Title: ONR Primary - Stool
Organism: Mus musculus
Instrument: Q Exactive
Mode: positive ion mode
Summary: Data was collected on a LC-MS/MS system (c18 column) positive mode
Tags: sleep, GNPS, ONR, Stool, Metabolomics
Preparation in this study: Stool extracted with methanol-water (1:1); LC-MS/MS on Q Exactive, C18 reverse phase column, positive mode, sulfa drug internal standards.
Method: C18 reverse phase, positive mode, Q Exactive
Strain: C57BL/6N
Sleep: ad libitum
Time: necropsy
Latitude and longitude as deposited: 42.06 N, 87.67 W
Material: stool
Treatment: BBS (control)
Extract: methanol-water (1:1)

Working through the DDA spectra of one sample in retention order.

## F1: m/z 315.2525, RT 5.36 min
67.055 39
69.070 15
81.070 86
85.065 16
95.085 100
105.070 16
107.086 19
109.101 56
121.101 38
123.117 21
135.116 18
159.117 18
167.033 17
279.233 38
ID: Composition C18H35O4+; not identified further. Confidence 1.00.
Peak assignments: 67.055: C5H7+; 69.070: C5H9+; 81.070: C6H9+; 85.065: C5H9O+; 95.085: C7H11+; 105.070: C8H9+; 107.086: C8H11+; 109.101: C8H13+; 121.101: C9H13+; 123.117: C9H15+; 135.116: C10H15+; 159.117: C12H15+

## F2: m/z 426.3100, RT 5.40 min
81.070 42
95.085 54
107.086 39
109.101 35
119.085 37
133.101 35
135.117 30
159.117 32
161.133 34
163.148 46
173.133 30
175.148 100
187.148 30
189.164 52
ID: Formula C26H39N3O2 ([M+H]+), rings plus double bonds: 9. No structure assigned.
Peak assignments: 81.070: C6H9+; 95.085: C7H11+; 107.086: C8H11+; 109.101: C8H13+; 119.085: C9H11+; 133.101: C10H13+; 135.117: C10H15+; 159.117: C12H15+; 161.133: C12H17+; 163.148: C12H19+; 173.133: C13H17+; 175.148: C13H19+; 187.148: C14H19+; 189.164: C14H21+

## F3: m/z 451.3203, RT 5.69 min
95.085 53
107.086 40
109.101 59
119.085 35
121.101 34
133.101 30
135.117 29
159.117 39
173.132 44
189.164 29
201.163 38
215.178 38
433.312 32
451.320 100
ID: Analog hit: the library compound | CC(=CCCC(C)C1CCC2(C)C3=CCC4C(C)(C)C(=O)CCC4(C)C3CCC12C)C(=O)O | [M+H]+ | delta -4.0313 | -H4. 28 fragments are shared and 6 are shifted. Likely C30H42O3, observed as [M+H]+. Suggests four fewer hydrogens (two more double bonds or rings). Treat the relationship as a lead only.
Peak assignments: 95.085: C7H11+; 107.086: C8H11+; 109.101: C8H13+; 119.085: C9H11+; 121.101: C9H13+; 133.101: C10H13+; 135.117: C10H15+; 159.117: C12H15+; 173.132: C13H17+; 189.164: C14H21+; 201.163: C15H21+; 215.178: C16H23+; 451.320: C30H43O3+ precursor

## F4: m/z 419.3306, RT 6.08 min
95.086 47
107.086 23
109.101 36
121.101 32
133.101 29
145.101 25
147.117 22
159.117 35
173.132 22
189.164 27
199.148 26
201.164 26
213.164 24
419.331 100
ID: Ion formula probably C30H43O+. Confidence 0.76.
Peak assignments: 95.086: C7H11+; 107.086: C8H11+; 109.101: C8H13+; 121.101: C9H13+; 133.101: C10H13+; 145.101: C11H13+; 147.117: C11H15+; 159.117: C12H15+; 173.132: C13H17+; 189.164: C14H21+; 199.148: C15H19+; 201.164: C15H21+; 213.164: C16H21+; 419.331: C30H43O+ precursor

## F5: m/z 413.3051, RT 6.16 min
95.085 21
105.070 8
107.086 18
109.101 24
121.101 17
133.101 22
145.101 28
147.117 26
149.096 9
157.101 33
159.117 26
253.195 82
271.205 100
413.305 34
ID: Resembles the [M+H]+ spectrum of diosgenin (CC1CCC2(OC1)OC1CC3C4CC=C5CC(O)CCC5(C)C4CCC3(C)C1C2C, m/z 415.3207); the precursor differs by -H2. 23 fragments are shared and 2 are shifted. So [M+H]+ of C27H40O3. The scaffold is a hypothesis.
Peak assignments: 95.085: C7H11+; 105.070: C8H9+; 107.086: C8H11+; 109.101: C8H13+; 121.101: C9H13+; 133.101: C10H13+; 145.101: C11H13+; 147.117: C11H15+; 149.096: C10H13O+; 157.101: C12H13+; 159.117: C12H15+; 253.195: C19H25+; 271.205: C19H27O+; 413.305: C27H41O3+ precursor

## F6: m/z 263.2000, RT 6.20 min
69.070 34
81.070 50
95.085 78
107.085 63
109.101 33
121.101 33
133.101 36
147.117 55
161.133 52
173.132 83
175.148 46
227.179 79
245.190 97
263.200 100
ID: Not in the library, but it fragments like 1-methyl-4-(6-methylhept-5-en-2-yl)-2,3-dioxabicyclo[2.2.2]oct-5-ene (CC(C)=CCCC(C)C12C=CC(C)(CC1)OO2) offset by +26.0157 = +C2H2. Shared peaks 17, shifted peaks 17. Ion C17H27O2+, neutral C17H26O2. Most simply C2H2 more (two carbons and a double bond), position undetermined. The formula is firmer than the structure.
Peak assignments: 69.070: C5H9+; 81.070: C6H9+; 95.085: C7H11+; 107.085: C8H11+; 109.101: C8H13+; 121.101: C9H13+; 133.101: C10H13+; 147.117: C11H15+; 161.133: C12H17+; 173.132: C13H17+; 175.148: C13H19+; 227.179: C17H23+; 245.190: C17H25O+; 263.200: C17H27O2+ precursor

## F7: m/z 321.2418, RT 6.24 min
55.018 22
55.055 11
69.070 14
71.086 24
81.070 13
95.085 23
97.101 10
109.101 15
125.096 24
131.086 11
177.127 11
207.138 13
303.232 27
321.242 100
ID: Composition C20H33O3+; not identified further. Confidence 0.99.
Peak assignments: 55.018: C3H3O+; 55.055: C4H7+; 69.070: C5H9+; 71.086: C5H11+; 81.070: C6H9+; 95.085: C7H11+; 97.101: C7H13+; 109.101: C8H13+; 125.096: C8H13O+; 131.086: C10H11+; 177.127: C12H17O+; 207.138: C13H19O2+; 303.232: C20H31O2+; 321.242: C20H33O3+ precursor
Chance of each structure for C20H34O4 [M+H-H2O]+: 8-[5-(3-hydroxyoctyl)furan-2-yl]octanoic acid, CCCCCC(O)CCc1ccc(CCCCCCCC(=O)O)o1, p=0.06; none of these, p=0.94

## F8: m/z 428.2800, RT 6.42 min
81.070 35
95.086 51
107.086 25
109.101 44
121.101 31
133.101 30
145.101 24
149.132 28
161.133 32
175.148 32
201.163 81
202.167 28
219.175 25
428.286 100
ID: Best formula C26H37NO4 as [M+H]+; not identified further.
Peak assignments: 81.070: C6H9+; 95.086: C7H11+; 107.086: C8H11+; 109.101: C8H13+; 121.101: C9H13+; 133.101: C10H13+; 145.101: C11H13+; 149.132: C11H17+; 161.133: C12H17+; 175.148: C13H19+; 201.163: C15H21+; 219.175: C15H23O+

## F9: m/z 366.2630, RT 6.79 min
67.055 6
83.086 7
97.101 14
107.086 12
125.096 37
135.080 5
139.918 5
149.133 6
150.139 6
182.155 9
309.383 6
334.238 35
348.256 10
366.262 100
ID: Composition C21H36NO4+; not identified further. Confidence 0.98.
Peak assignments: 67.055: C5H7+; 83.086: C6H11+; 97.101: C7H13+; 107.086: C8H11+; 125.096: C8H13O+; 135.080: C9H11O+; 149.133: C11H17+; 334.238: C20H32NO3+; 366.262: C21H36NO4+ precursor

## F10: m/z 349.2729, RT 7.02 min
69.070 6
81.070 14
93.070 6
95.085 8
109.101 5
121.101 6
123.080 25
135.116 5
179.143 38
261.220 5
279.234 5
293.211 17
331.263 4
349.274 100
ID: Composition C22H37O3+; not identified further. Confidence 0.99.
Peak assignments: 69.070: C5H9+; 81.070: C6H9+; 93.070: C7H9+; 95.085: C7H11+; 109.101: C8H13+; 121.101: C9H13+; 123.080: C8H11O+; 135.116: C10H15+; 179.143: C12H19O+; 293.211: C18H29O3+; 331.263: C22H35O2+; 349.274: C22H37O3+ precursor

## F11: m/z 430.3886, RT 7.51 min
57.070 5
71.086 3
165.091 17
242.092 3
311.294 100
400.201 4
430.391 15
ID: Composition C25H52NO4+; not identified further. Confidence 0.93.
Peak assignments: 57.070: C4H9+; 165.091: C10H13O2+; 311.294: C20H39O2+; 430.391: C25H52NO4+ precursor
Chance of each structure for C25H52NO4 [M]+: bis(2-hydroxyethyl)-methyl-(2-octadecanoyloxyethyl)azanium, CCCCCCCCCCCCCCCCCC(=O)OCC[N+](C)(CCO)CCO, p=0.36; none of these, p=0.64

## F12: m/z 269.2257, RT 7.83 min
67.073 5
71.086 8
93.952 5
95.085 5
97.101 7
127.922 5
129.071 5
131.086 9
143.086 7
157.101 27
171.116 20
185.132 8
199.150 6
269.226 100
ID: Composition C20H29+; not identified further. Confidence 1.00.
Peak assignments: 71.086: C5H11+; 95.085: C7H11+; 97.101: C7H13+; 131.086: C10H11+; 143.086: C11H11+; 157.101: C12H13+; 171.116: C13H15+; 185.132: C14H17+; 269.226: C20H29+ precursor

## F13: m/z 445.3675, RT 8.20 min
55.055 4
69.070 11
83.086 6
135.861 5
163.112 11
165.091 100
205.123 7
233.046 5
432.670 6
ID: Composition C29H49O3+; not identified further. Confidence 1.00.
Peak assignments: 55.055: C4H7+; 69.070: C5H9+; 83.086: C6H11+; 163.112: C11H15O+; 165.091: C10H13O2+; 205.123: C13H17O2+

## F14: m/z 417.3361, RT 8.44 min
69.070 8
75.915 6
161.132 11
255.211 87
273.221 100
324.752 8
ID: Composition C27H45O3+; not identified further. Confidence 1.00.
Peak assignments: 69.070: C5H9+; 161.132: C12H17+; 255.211: C19H27+; 273.221: C19H29O+
